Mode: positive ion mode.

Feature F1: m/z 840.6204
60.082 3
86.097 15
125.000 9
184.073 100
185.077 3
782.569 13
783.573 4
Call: No annotation. Retention time: 388 s.

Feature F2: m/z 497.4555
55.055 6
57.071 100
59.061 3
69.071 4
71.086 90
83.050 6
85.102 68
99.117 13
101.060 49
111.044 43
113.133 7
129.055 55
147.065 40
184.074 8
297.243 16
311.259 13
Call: The ion is C31H61O4+. Class: Fatty Acyls. Retention time: 392 s.
Fragment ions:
  55.055 C4H7+
  57.071 C4H9+
  69.071 C5H9+
  71.086 C5H11+
  83.050 C5H7O+
  85.102 C6H13+
  99.117 C7H15+
  101.060 C5H9O2+
  111.044 C6H7O2+
  113.133 C8H17+
  129.055 C6H9O3+
  147.065 C6H11O4+
  297.243 C18H33O3+
  311.259 C19H35O3+

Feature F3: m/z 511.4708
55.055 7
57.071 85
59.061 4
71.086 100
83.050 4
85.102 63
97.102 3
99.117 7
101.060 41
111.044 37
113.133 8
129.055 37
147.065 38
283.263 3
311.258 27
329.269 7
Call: The ion is C32H63O4+. Retention time: 390 s.
Fragment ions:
  55.055 C4H7+
  57.071 C4H9+
  71.086 C5H11+
  85.102 C6H13+
  99.117 C7H15+
  101.060 C5H9O2+
  111.044 C6H7O2+
  113.133 C8H17+
  129.055 C6H9O3+
  147.065 C6H11O4+
  311.258 C19H35O3+
  329.269 C19H37O4+

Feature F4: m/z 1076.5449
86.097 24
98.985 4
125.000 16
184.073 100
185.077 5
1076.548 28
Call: Unknown. Retention time: 386 s.

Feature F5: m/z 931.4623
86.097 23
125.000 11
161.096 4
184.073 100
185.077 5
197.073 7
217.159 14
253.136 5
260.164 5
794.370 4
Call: Unassigned. Retention time: 390 s.

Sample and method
Source: Homo sapiens
This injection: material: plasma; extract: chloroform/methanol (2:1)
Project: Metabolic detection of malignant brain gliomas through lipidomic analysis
